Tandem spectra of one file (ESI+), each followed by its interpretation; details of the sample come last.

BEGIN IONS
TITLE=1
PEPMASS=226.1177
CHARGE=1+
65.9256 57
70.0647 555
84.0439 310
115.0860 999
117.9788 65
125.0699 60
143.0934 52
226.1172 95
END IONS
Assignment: Fragments: 115.0860 C5H11N2O+, 84.0439 C4H6NO+, 70.0647 C4H8N+. Ion C10H16N3O3+, likely [M+H]+ of C10H15N3O3; structure open. Class: Carboxylic acids and derivatives. Estimated probability 0.91. Retention 5.6 min. CE 35.
Chance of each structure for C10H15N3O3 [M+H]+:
5-oxo-N-(2-oxopiperidin-3-yl)pyrrolidine-2-carboxamide, O=C1CCC(C(=O)NC2CCCNC2=O)N1 0.09
NC(=O)C1CCCN1C(=O)C1CCC(=O)N1 0.04
something else 0.87

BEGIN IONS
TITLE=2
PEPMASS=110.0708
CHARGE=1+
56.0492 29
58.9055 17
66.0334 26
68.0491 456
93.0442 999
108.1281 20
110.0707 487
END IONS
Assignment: Assigned ions: 93.0442 C5H5N2+, 68.0491 C4H6N+. Ion C5H8N3+, likely [M+H]+ of C5H7N3; structure open. Estimated probability 0.99. Retention 5.6 min. CE 35.
Chance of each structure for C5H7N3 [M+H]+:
Brunfelsamidine (Pyrrole-3-carboxamidine), NC(N)=C1C=CN=C1 0.15
5-imino-4-methylpyrrol-2-amine, CC1=CC(N)=NC1=N 0.04
pyrrole-1-carboximidamide, N=C(N)n1cccc1 0.03
something else 0.78

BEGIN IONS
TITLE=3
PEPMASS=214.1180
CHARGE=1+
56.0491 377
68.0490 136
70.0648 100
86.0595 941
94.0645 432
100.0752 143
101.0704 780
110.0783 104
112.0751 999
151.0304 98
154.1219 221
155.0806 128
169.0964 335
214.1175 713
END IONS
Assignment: Fragments: 169.0964 C8H13N2O2+, 112.0751 C6H10NO+, 101.0704 C4H9N2O+, 94.0645 C6H8N+, 86.0595 C4H8NO+, 56.0491 C3H6N+. Ion formula probably C9H16N3O3+. Class: Carboxylic acids and derivatives. Estimated probability 0.89. Retention 5.6 min. CE 35.

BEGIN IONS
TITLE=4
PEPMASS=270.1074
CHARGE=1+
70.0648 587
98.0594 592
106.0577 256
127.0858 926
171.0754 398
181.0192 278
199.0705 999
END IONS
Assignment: Main product ions: 199.0705 C8H11N2O4+, 127.0858 C6H11N2O+. Ion formula probably C11H16N3O5+. Estimated probability 0.79. Retention 5.6 min. CE 35.

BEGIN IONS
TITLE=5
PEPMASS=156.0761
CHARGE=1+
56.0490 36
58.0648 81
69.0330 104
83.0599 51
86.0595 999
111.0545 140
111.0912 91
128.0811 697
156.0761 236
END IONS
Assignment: Fragments: 128.0811 C5H10N3O+, 86.0595 C4H8NO+. Ion formula C6H10N3O2+; adduct and structure open. Estimated probability 1.00. Retention 5.6 min. CE 35.

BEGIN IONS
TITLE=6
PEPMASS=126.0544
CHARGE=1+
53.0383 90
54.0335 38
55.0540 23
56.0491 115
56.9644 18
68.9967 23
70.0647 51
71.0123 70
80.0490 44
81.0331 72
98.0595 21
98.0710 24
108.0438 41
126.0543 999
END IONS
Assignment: Fragment formulas: 81.0331 C5H5O+, 71.0123 C3H3O2+, 56.0491 C3H6N+, 53.0383 C4H5+. Ion formula C6H8NO2+; adduct and structure open. Estimated probability 1.00. Retention 5.7 min. CE 35.

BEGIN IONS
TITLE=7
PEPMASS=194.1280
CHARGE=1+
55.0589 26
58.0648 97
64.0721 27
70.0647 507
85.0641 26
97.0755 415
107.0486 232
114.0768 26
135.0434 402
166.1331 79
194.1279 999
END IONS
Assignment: Peaks explained: 107.0486 C7H7O+, 97.0755 C5H9N2+, 70.0647 C4H8N+, 58.0648 C3H8N+. Ion formula C10H16N3O+; adduct and structure open. Estimated probability 0.95. Retention 5.7 min. CE 35.

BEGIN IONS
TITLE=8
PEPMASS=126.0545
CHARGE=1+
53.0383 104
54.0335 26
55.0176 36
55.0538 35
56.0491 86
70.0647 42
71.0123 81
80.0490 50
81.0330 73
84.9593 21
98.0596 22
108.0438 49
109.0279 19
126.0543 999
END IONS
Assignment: Main product ions: 56.0491 C3H6N+, 53.0383 C4H5+. Ion formula C6H8NO2+; adduct and structure open. Estimated probability 1.00. Retention 5.7 min. CE 35.

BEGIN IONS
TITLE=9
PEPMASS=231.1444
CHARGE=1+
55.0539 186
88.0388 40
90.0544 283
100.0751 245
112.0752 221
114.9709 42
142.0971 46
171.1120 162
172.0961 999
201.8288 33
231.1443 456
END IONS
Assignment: Main product ions: 172.0961 C8H14NO3+, 112.0752 C6H10NO+, 100.0751 C5H10NO+, 90.0544 C3H8NO2+. Ion C9H19N4O3+, likely [M+H]+ of C9H18N4O3; structure open. Class: Carboxylic acids and derivatives. Estimated probability 0.99. Retention 5.7 min. CE 35.
Chance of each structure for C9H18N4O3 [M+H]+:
COC(=O)CNC(=O)CCCCN=C(N)N (in silico) 0.09
NC(N)=NCCCCC(=O)NCCC(=O)O (in silico) 0.08
something else 0.83

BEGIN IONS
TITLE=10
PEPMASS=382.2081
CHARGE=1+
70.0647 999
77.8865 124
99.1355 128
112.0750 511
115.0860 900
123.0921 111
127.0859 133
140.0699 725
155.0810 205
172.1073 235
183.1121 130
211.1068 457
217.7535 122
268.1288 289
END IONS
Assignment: Fragment formulas: 140.0699 C7H10NO2+, 115.0860 C5H11N2O+, 112.0750 C6H10NO+, 70.0647 C4H8N+. Ion C17H28N5O5+, likely [M+H]+ of C17H27N5O5; structure open. Class: Polypeptides. Estimated probability 0.95. Retention 5.7 min. CE 35.
Chance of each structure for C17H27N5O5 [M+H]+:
CC(=O)N1CCCC1C(=O)NC(C)C(=O)NCC(=O)N1CCCC1C(N)=O (in silico) 0.19
something else 0.81

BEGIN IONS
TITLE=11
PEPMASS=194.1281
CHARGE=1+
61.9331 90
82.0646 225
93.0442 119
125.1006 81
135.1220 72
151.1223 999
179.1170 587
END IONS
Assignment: Main product ions: 151.1223 C9H15N2+, 82.0646 C5H8N+. Ion formula C10H16N3O+; adduct and structure open. Estimated probability 0.92. Retention 5.7 min. CE 35.

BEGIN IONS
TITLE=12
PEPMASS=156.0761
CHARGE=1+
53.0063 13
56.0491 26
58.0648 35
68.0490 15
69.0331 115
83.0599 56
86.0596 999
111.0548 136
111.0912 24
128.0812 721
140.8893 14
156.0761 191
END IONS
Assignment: Assigned ions: 128.0812 C5H10N3O+, 111.0548 C5H7N2O+, 86.0596 C4H8NO+, 69.0331 C4H5O+. Ion formula C6H10N3O2+; adduct and structure open. Estimated probability 1.00. Retention 5.8 min. CE 35.

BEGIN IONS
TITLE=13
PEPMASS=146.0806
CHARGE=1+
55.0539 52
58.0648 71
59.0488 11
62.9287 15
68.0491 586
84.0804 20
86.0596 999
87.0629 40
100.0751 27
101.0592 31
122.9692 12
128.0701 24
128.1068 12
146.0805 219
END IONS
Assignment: Fragment formulas: 86.0596 C4H8NO+, 68.0491 C4H6N+, 58.0648 C3H8N+. Ion C6H12NO3+, likely [M+H]+ of C6H11NO3; structure open. Estimated probability 0.99. Retention 5.8 min. CE 35.
Chance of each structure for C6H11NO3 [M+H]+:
COC(=O)C1CC(O)CN1 0.43
something else 0.57

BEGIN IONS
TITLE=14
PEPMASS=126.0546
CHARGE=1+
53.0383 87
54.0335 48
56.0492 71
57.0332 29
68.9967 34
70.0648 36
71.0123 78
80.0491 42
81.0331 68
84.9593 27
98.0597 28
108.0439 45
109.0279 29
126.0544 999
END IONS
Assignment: Ion formula C6H8NO2+; adduct and structure open. Estimated probability 1.00. Retention 5.8 min. CE 35.

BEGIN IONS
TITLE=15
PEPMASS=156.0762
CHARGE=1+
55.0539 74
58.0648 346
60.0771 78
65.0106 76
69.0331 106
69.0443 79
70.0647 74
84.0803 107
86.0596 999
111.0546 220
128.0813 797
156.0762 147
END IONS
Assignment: Fragments: 128.0813 C5H10N3O+, 86.0596 C4H8NO+. Ion formula C6H10N3O2+; adduct and structure open. Estimated probability 1.00. Retention 5.8 min. CE 35.

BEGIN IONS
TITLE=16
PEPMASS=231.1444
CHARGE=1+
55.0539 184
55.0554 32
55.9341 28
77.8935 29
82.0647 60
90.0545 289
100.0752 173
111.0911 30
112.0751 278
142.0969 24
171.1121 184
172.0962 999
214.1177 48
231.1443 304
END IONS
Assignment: Assigned ions: 172.0962 C8H14NO3+, 171.1121 C8H15N2O2+, 112.0751 C6H10NO+, 100.0752 C5H10NO+, 90.0545 C3H8NO2+, 55.0539 C4H7+. Ion C9H19N4O3+, likely [M+H]+ of C9H18N4O3; structure open. Class: Carboxylic acids and derivatives. Estimated probability 0.99. Retention 5.8 min. CE 35.
Chance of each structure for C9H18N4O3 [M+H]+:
COC(=O)CNC(=O)CCCCN=C(N)N (in silico) 0.09
NC(N)=NCCCCC(=O)NCCC(=O)O (in silico) 0.08
something else 0.83

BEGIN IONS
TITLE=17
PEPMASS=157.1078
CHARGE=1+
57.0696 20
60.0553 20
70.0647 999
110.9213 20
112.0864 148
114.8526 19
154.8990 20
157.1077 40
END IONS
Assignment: Peaks explained: 112.0864 C5H10N3+, 70.0647 C4H8N+. Ion formula C6H13N4O+; adduct and structure open. Class: Carboxylic acids and derivatives. Estimated probability 1.00. Retention 5.8 min. CE 35.
Chance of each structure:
Arginine, NC(N)=NCCCC(N)C(=O)O as [M+H-H2O]+ 0.30
1-carbamimidoylpyrrolidine-2-carboxamide, N=C(N)N1CCCC1C(N)=O as [M+H]+ 0.08
2-(2-oxopiperidin-3-yl)guanidine, NC(N)=NC1CCCNC1=O as [M+H]+ 0.06
3-amino-2-oxopiperidine-1-carboximidamide, N=C(N)N1CCCC(N)C1=O as [M+H]+ 0.05
something else 0.51

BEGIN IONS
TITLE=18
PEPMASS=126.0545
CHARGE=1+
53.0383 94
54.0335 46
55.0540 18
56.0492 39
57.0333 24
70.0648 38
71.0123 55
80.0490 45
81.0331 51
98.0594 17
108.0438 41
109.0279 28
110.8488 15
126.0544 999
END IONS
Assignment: Main product ions: 71.0123 C3H3O2+, 53.0383 C4H5+. Ion formula C6H8NO2+; adduct and structure open. May be an in-source fragment. Estimated probability 1.00. Retention 5.8 min. CE 35.

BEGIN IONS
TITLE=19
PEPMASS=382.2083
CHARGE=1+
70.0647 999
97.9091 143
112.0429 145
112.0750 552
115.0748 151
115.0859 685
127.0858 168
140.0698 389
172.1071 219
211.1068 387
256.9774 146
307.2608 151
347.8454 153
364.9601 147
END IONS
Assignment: Fragment formulas: 115.0859 C5H11N2O+, 112.0750 C6H10NO+, 70.0647 C4H8N+. Ion C17H28N5O5+, likely [M+H]+ of C17H27N5O5; structure open. Class: Polypeptides. Estimated probability 0.93. Retention 5.8 min. CE 35.
Chance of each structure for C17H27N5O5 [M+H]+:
CC(=O)N1CCCC1C(=O)NC(C)C(=O)NCC(=O)N1CCCC1C(N)=O (in silico) 0.19
something else 0.81

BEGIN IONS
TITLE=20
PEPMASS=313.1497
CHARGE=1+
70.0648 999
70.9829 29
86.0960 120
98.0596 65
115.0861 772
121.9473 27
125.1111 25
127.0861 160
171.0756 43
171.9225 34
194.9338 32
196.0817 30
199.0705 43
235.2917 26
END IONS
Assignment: Assigned ions: 199.0705 C8H11N2O4+, 127.0861 C6H11N2O+, 115.0861 C5H11N2O+, 98.0596 C5H8NO+, 86.0960 C5H12N+, 70.0648 C4H8N+. Ion C13H21N4O5+, likely [M+H]+ of C13H20N4O5; structure open. Estimated probability 0.92. Retention 5.8 min. CE 35.

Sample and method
Sample origin: Homo sapiens
Mass spectrometer: Obitrap ID-X Tribrid
Study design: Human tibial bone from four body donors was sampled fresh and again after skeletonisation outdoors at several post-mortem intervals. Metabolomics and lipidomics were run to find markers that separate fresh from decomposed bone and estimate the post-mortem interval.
This injection: material: tibial bone; decomposition stage: Fresh; method: HILIC, positive ESI, metabolomics; time: 2-10 days (fresh, pre-placement); clinical group: deceased body donor
Project: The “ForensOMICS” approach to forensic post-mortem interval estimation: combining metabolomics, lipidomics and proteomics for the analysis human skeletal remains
